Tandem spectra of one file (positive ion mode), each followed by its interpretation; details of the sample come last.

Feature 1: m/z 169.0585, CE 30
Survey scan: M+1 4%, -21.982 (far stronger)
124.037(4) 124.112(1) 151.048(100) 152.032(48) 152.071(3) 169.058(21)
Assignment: C5H10N2O3, seen as [M+Na]+; assigned to Glutamine, NC(=O)CCC(N)C(=O)O. Likely class: Carboxylic acids and derivatives. tR 514 s.
Structure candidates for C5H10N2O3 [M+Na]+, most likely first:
  0.94 Glutamine, NC(=O)CCC(N)C(=O)O
  0.06 none of these
Peak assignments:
  124.037: C4H7NNaO2+ (loss of CH3NO)
  151.048: C5H8N2NaO2+ (loss of H2O)
  152.032: C5H7NNaO3+ (loss of NH3)
  169.058: precursor

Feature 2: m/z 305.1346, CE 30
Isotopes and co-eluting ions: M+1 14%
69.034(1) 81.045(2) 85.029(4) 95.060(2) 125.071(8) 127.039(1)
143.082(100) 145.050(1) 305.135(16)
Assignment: Ion C12H21N2O7+, likely [M+H]+ of C12H20N2O7; structure open. tR 514 s.
Peak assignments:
  85.029: C4H5O2+
  125.071: C6H9N2O+
  143.082: C6H11N2O2+
  305.135: precursor

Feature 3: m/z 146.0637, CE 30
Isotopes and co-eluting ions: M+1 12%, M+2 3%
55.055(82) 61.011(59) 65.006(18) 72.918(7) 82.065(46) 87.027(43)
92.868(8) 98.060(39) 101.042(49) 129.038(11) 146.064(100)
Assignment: The ion is C6H12NOS+. Likely class: Sulfoxides. tR 515 s.
Peak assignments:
  55.055: C4H7+ (loss of C2H5NOS)
  61.011: C2H5S+ (loss of C4H7NO)
  65.006: CH5OS+ (loss of C5H7N)
  82.065: C5H8N+ (loss of CH4OS)
  87.027: C4H7S+ (loss of C2H5NO)
  98.060: C5H8NO+ (loss of CH4S)
  101.042: C5H9S+ (loss of CH3NO)
  129.038: C6H9OS+ (loss of NH3)
  146.064: precursor

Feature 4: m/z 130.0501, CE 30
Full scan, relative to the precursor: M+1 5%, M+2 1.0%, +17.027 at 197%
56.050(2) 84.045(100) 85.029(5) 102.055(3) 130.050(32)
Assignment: The ion is C5H8NO3+. May be an in-source fragment. tR 516 s.
Peak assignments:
  84.045: C4H6NO+ (loss of CH2O2)
  85.029: C4H5O2+ (loss of CH3NO)
  130.050: precursor

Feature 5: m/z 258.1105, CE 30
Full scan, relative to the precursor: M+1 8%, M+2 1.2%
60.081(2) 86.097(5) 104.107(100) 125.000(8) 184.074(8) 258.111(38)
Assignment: Glycero-3-phosphocholine, C8H21NO6P, [M]+, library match (level 2). SMILES C[N+](C)(C)CCOP(=O)(O)OCC(O)CO. Belongs to Lipids and lipid-like molecules > Glycerophospholipids. tR 516 s.
Peak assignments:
  60.081: C3H10N+
  86.097: C5H12N+
  104.107: C5H14NO+
  125.000: C2H6O4P+
  184.074: C5H15NO4P+ (loss of C3H6O2)
  258.111: precursor

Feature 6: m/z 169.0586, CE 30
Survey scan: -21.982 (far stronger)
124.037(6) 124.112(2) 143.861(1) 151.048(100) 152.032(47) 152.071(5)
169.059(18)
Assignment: C5H10N2O3, seen as [M+Na]+; assigned to Glutamine, NC(=O)CCC(N)C(=O)O. Likely class: Carboxylic acids and derivatives. tR 517 s.
Structure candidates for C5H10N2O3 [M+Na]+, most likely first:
  0.94 Glutamine, NC(=O)CCC(N)C(=O)O
  0.06 none of these
Peak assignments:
  124.037: C4H7NNaO2+ (loss of CH3NO)
  151.048: C5H8N2NaO2+ (loss of H2O)
  152.032: C5H7NNaO3+ (loss of NH3)
  169.059: precursor

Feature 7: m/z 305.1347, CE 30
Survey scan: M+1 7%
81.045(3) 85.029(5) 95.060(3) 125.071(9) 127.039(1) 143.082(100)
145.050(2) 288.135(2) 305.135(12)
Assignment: Ion C12H21N2O7+, likely [M+H]+ of C12H20N2O7; structure open. tR 518 s.
Peak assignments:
  85.029: C4H5O2+
  125.071: C6H9N2O+
  143.082: C6H11N2O2+
  305.135: precursor

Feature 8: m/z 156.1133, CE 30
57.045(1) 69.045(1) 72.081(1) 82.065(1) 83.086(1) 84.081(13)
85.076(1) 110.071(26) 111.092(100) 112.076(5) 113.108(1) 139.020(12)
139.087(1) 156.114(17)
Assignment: The ion is C7H14N3O+. Likely class: Carboxylic acids and derivatives. tR 518 s.
Peak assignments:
  84.081: C5H10N+ (loss of C2H4N2O)
  110.071: C5H8N3+ (loss of C2H6O)
  111.092: C6H11N2+ (loss of CH3NO)
  156.114: precursor

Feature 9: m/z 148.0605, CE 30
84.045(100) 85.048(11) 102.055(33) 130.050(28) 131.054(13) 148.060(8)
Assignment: [M+H]+ of glutamic acid (C5H9NO4); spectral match. NC(CCC(=O)O)C(=O)O. (Carboxylic acids and derivatives). tR 518 s.
Peak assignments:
  84.045: C4H6NO+ (loss of CH2O2 + H2O)
  102.055: C4H8NO2+ (loss of CH2O2)
  130.050: C5H8NO3+ (loss of H2O)
  148.060: precursor

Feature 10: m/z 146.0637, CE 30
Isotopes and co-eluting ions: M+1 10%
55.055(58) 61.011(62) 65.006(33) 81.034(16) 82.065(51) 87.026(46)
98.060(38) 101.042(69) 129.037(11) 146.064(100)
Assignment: The ion is C6H12NOS+. Likely class: Sulfoxides. tR 519 s.
Peak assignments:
  55.055: C4H7+ (loss of C2H5NOS)
  61.011: C2H5S+ (loss of C4H7NO)
  65.006: CH5OS+ (loss of C5H7N)
  81.034: C5H5O+ (loss of CH7NS)
  82.065: C5H8N+ (loss of CH4OS)
  87.026: C4H7S+ (loss of C2H5NO)
  98.060: C5H8NO+ (loss of CH4S)
  101.042: C5H9S+ (loss of CH3NO)
  129.037: C6H9OS+ (loss of NH3)
  146.064: precursor

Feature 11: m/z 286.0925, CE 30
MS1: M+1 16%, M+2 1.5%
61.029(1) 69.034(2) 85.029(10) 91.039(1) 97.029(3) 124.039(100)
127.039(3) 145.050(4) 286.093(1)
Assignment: The ion is C12H16NO7+. tR 519 s.
Structure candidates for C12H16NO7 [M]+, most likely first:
  0.41 N-Glucosylnicotinate, O=C(O)c1ccc[n+](C2OC(CO)C(O)C(O)C2O)c1
  0.59 none of these
Peak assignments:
  85.029: C4H5O2+
  124.039: C6H6NO2+
  286.093: precursor

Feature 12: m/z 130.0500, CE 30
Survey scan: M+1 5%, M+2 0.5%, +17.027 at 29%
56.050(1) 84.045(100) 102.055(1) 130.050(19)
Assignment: The ion is C5H8NO3+. tR 520 s.
Structure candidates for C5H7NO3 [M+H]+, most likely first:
  0.15 Pyroglutamic acid, O=C1CCC(C(=O)O)N1
  0.05 2-methyl-4-oxoazetidine-2-carboxylic acid, CC1(C(=O)O)CC(=O)N1
  0.80 none of these
Peak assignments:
  84.045: C4H6NO+ (loss of CH2O2)
  130.050: precursor

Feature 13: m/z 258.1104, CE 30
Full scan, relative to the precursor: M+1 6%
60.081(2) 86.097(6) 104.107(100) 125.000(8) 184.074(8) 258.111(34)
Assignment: Level 2: Glycero-3-phosphocholine | C8H21NO6P | [M]+ | C[N+](C)(C)CCOP(=O)(O)OCC(O)CO. (Lipids and lipid-like molecules > Glycerophospholipids). tR 520 s.
Peak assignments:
  60.081: C3H10N+
  86.097: C5H12N+
  104.107: C5H14NO+
  125.000: C2H6O4P+
  184.074: C5H15NO4P+ (loss of C3H6O2)
  258.111: precursor

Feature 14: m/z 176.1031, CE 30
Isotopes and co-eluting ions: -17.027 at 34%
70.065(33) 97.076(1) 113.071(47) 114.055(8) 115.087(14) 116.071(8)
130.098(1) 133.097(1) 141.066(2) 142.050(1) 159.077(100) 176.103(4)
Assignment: Putatively Citrulline (C6H13N3O3, [M+H]+): N=C(O)NCCCC(N)C(=O)O. Class: Organic acids and derivatives > Carboxylic acids and derivatives. tR 520 s.
Peak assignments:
  70.065: C4H8N+
  97.076: C5H9N2+ (loss of CH5NO3)
  113.071: C5H9N2O+ (loss of CH5NO2)
  114.055: C5H8NO2+ (loss of CH6N2O)
  115.087: C5H11N2O+ (loss of CH3NO2)
  116.071: C5H10NO2+ (*CCCC(N)C(=O)O)
  130.098: C5H12N3O+ (loss of CH2O2)
  133.097: C5H13N2O2+ (loss of HNCO)
  141.066: C6H9N2O2+ (loss of H2O + NH3)
  159.077: C6H11N2O3+ (loss of NH3)
  176.103: precursor

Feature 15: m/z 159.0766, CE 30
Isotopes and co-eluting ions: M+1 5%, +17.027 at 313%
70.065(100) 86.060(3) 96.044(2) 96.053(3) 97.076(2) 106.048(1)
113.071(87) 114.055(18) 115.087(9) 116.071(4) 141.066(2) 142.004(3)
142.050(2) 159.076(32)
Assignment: The ion is C6H11N2O3+. Likely class: Carboxylic acids and derivatives. tR 521 s.
Peak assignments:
  70.065: C4H8N+ (loss of C2H3NO3)
  113.071: C5H9N2O+ (loss of CH2O2)
  114.055: C5H8NO2+ (loss of CH3NO)
  115.087: C5H11N2O+ (loss of CO2)
  116.071: C5H10NO2+ (loss of HNCO)
  159.076: precursor

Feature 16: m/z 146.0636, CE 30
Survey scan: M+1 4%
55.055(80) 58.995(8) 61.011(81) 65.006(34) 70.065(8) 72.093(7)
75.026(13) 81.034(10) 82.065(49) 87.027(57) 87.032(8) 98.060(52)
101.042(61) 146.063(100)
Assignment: The ion is C6H12NOS+. Likely class: Sulfoxides. tR 523 s.
Peak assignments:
  55.055: C4H7+ (loss of C2H5NOS)
  58.995: C2H3S+ (loss of C4H9NO)
  61.011: C2H5S+ (loss of C4H7NO)
  65.006: CH5OS+ (loss of C5H7N)
  70.065: C4H8N+ (loss of C2H4OS)
  75.026: C3H7S+ (loss of C3H5NO)
  81.034: C5H5O+ (loss of CH7NS)
  82.065: C5H8N+ (loss of CH4OS)
  87.027: C4H7S+ (loss of C2H5NO)
  98.060: C5H8NO+ (loss of CH4S)
  101.042: C5H9S+ (loss of CH3NO)
  146.063: precursor

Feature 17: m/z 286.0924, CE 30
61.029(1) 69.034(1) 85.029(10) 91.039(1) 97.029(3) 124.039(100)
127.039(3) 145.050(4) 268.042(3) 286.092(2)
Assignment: The ion is C12H16NO7+. tR 523 s.
Peak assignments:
  85.029: C4H5O2+
  124.039: C6H6NO2+
  145.050: C6H9O4+
  286.092: precursor

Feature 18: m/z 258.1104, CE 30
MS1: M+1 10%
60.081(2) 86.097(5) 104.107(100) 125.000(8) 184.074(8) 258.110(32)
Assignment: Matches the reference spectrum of Glycero-3-phosphocholine. Formula C8H21NO6P, ion [M]+, structure C[N+](C)(C)CCOP(=O)(O)OCC(O)CO. Belongs to Lipids and lipid-like molecules / Glycerophospholipids. tR 523 s.
Peak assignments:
  60.081: C3H10N+
  86.097: C5H12N+
  104.107: C5H14NO+
  125.000: C2H6O4P+
  184.074: C5H15NO4P+ (loss of C3H6O2)
  258.110: precursor

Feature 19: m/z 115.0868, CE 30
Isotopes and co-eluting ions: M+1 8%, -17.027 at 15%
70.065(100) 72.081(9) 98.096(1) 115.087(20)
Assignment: The ion is C5H11N2O+. Likely class: Carboxylic acids and derivatives. May be an in-source fragment. tR 524 s.
Peak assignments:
  70.065: C4H8N+ (loss of CH3NO)
  72.081: C4H10N+ (loss of HNCO)
  115.087: precursor

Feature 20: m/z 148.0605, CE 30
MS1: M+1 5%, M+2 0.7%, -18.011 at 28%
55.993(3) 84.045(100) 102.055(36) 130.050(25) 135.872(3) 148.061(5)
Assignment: C5H9NO4, seen as [M+H]+; assigned to glutamic acid, NC(CCC(=O)O)C(=O)O. Likely class: Carboxylic acids and derivatives. tR 525 s.
Structure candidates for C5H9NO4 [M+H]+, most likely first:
  0.93 glutamic acid, NC(CCC(=O)O)C(=O)O
  0.07 none of these
Peak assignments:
  84.045: C4H6NO+ (loss of CH2O2 + H2O)
  102.055: C4H8NO2+ (loss of CH2O2)
  130.050: C5H8NO3+ (loss of H2O)
  148.061: precursor

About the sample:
Organism: Arabidopsis thaliana
Acquired on: Thermo Q Exactive HF hybrid Orbitrap
Material: plant tissue
Method: HILIC amide, positive mode
Dataset: Arabidopsis Nit1 knockout metabolomics
